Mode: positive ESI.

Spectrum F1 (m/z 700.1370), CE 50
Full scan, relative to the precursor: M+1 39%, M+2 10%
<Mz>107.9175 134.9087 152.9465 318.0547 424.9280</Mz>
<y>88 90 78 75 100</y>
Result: Unknown. Eluted at 136 s.

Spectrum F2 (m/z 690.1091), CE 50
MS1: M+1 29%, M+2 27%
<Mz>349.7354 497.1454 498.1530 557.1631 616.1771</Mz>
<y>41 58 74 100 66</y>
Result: No confident match or formula. Eluted at 131 s.

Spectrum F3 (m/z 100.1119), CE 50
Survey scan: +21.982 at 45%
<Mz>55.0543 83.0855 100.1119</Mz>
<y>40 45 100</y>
<label>"C4H7+ (loss of C2H7N)" "C6H11+ (loss of NH3)" "C6H14N+ precursor"</label>
Result: The ion is C6H14N+. Confidence 1.00. Eluted at 133 s.

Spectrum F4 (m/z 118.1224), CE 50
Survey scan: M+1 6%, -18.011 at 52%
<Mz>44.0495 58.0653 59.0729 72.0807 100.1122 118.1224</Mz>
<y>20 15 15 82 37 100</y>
<label>"C2H6N+ (loss of C4H10O)" "C3H8N+ (loss of C3H8O)" "" "C4H10N+ (loss of C2H6O)" "C6H14N+ (loss of H2O)" "C6H16NO+ precursor"</label>
Result: The ion is C6H16NO+. Class: Organonitrogen compounds. Confidence 1.00. Eluted at 139 s.
Structure candidates for C6H16NO [M]+, most likely first: 2-methylcholine, CC(O)C[N+](C)(C)C, p=10%; other, p=90%

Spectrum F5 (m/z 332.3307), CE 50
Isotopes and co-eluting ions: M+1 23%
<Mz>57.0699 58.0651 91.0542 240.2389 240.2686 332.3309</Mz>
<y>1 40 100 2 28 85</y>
<label>"" "C3H8N+" "C7H7+" "" "C16H34N+ (loss of C7H8)" "C23H42N+ precursor"</label>
Result: The ion is C23H42N+. Class: Benzene and substituted derivatives. Confidence 1.00. Eluted at 136 s.

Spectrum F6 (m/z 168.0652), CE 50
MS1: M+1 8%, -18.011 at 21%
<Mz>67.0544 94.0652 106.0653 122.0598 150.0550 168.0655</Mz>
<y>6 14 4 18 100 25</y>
<label>"C5H7+" "C6H8N+ (loss of C2H2O3)" "" "C7H8NO+ (loss of CH2O2)" "C8H8NO2+ (loss of H2O)" "C8H10NO3+ precursor"</label>
Result: C8H10NO3+; most likely C8H9NO3 as [M+H]+. No structure assigned. Class: Pyridines and derivatives. Confidence 1.00. Eluted at 132 s.
Structure candidates for C8H9NO3 [M+H]+, most likely first: Pyridoxal, Cc1ncc(CO)c(C=O)c1O, p=15%; other, p=85%

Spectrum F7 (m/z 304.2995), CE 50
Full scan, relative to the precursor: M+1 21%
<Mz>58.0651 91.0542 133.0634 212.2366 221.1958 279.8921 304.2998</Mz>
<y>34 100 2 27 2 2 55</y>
<label>"C3H8N+" "C7H7+" "" "C14H30N+ (loss of C7H8)" "" "" "C21H38N+ precursor"</label>
Result: The ion is C21H38N+. Class: Benzene and substituted derivatives. Confidence 1.00. Eluted at 138 s.

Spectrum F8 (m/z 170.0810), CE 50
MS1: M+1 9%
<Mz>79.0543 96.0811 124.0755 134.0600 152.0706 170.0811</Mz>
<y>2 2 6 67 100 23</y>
<label>"C6H7+ (loss of C2H5NO3)" "C6H10N+ (loss of C2H2O3)" "C7H10NO+ (loss of CH2O2)" "C8H8NO+ (loss of 2 H2O)" "C8H10NO2+ (loss of H2O)" "C8H12NO3+ precursor"</label>
Result: C8H11NO3, seen as [M+H]+. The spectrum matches pyridoxine, Cc1ncc(CO)c(CO)c1O (MSI level 2). Belongs to Organoheterocyclic compounds > Pyridines and derivatives. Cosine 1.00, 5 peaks. Eluted at 140 s.

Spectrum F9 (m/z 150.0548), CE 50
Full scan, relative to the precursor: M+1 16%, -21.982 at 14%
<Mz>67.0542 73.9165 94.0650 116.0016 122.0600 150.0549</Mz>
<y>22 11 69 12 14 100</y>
<label>"C5H7+ (loss of C3HNO2)" "" "C6H8N+ (loss of C2O2)" "" "C7H8NO+ (loss of CO)" "C8H8NO2+ precursor"</label>
Result: The ion is C8H8NO2+. Confidence 1.00. Eluted at 137 s.

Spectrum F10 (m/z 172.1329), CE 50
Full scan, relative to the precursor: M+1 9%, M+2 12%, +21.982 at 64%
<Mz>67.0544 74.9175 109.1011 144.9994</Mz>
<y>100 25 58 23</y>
<label>"C5H7+" "" "C8H13+ (loss of CH5NO2)" ""</label>
Result: The ion is C9H18NO2+. Confidence 0.99. Eluted at 131 s.

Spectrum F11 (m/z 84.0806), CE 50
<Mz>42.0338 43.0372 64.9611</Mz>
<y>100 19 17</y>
<label>"C2H4N+ (loss of C3H6)" "" ""</label>
Result: The ion is C5H10N+. May be an in-source fragment. Confidence 1.00. Eluted at 137 s.

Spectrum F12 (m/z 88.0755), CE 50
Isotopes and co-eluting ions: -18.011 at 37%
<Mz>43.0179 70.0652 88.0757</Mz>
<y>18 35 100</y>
<label>"C2H3O+ (loss of C2H7N)" "C4H8N+ (loss of H2O)" "C4H10NO+ precursor"</label>
Result: The ion is C4H10NO+. May be an in-source fragment. Confidence 1.00. Eluted at 134 s.

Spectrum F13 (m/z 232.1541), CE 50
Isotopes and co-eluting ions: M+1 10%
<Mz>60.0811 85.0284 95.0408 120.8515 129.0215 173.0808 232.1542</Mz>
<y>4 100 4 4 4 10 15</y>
<label>"C3H10N+" "C4H5O2+" "" "" "" "C8H13O4+ (loss of C3H9N)" "C11H22NO4+ precursor"</label>
Result: [M+H]+ of CAR 4:0, C11H21NO4 (rule-based lipid annotation). Eluted at 137 s.

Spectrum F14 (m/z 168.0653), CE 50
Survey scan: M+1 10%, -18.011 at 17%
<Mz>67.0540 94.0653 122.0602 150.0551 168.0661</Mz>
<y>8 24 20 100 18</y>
<label>"C5H7+" "C6H8N+ (loss of C2H2O3)" "C7H8NO+ (loss of CH2O2)" "C8H8NO2+ (loss of H2O)" "C8H10NO3+ precursor"</label>
Result: C8H10NO3+; most likely C8H9NO3 as [M+H]+. No structure assigned. Confidence 1.00. Eluted at 137 s.
Structure candidates for C8H9NO3 [M+H]+, most likely first: Pyridoxal, Cc1ncc(CO)c(C=O)c1O, p=15%; other, p=85%

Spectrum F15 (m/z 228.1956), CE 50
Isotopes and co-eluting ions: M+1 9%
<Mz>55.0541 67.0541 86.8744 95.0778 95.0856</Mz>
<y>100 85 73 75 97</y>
<label>"C4H7+" "C5H7+" "" "" "C7H11+"</label>
Result: The ion is C13H26NO2+. Confidence 0.99. Eluted at 140 s.

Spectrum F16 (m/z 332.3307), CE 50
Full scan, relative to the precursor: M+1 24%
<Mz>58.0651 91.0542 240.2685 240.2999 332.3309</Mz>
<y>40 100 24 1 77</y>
<label>"C3H8N+" "C7H7+" "C16H34N+ (loss of C7H8)" "" "C23H42N+ precursor"</label>
Result: Benzyl-dimethyl-tetradecylammonium, CCCCCCCCCCCCCC[N+](C)(C)Cc1ccccc1 or a close isomer (C23H42N, [M]+). Confidence 0.97. Eluted at 141 s.
Structure candidates for C23H42N [M]+, most likely first: Benzyl-dimethyl-tetradecylammonium, CCCCCCCCCCCCCC[N+](C)(C)Cc1ccccc1, p=97%; other, p=3%

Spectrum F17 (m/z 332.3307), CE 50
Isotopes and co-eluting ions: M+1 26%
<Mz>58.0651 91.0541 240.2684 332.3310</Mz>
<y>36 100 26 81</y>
<label>"C3H8N+" "C7H7+" "C16H34N+ (loss of C7H8)" "C23H42N+ precursor"</label>
Result: Benzyl-dimethyl-tetradecylammonium, CCCCCCCCCCCCCC[N+](C)(C)Cc1ccccc1 or a close isomer (C23H42N, [M]+). Class: Benzene and substituted derivatives. Confidence 0.97. Eluted at 131 s.
Structure candidates for C23H42N [M]+, most likely first: Benzyl-dimethyl-tetradecylammonium, CCCCCCCCCCCCCC[N+](C)(C)Cc1ccccc1, p=97%; other, p=3%

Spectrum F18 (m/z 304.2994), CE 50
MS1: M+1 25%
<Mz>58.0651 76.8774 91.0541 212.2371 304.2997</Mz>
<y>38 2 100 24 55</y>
<label>"C3H8N+" "" "C7H7+" "C14H30N+ (loss of C7H8)" "C21H38N+ precursor"</label>
Result: Benzododecinium, CCCCCCCCCCCC[N+](C)(C)Cc1ccccc1 or a close isomer (C21H38N, [M]+). Confidence 0.97. Eluted at 133 s.
Structure candidates for C21H38N [M]+, most likely first: Benzododecinium, CCCCCCCCCCCC[N+](C)(C)Cc1ccccc1, p=97%; other, p=3%

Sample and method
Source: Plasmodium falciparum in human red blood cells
Instrument: Thermo Orbitrap Exploris 240
Sample metadata: material: red blood cells; time: 12 h; health: infected; dose: 41 µM; strain: PfD7-GFP; chromatography: HILIC; Atlantis Premier BEH Z-HILIC (100 x 2.1mm, 1.7um)
Title: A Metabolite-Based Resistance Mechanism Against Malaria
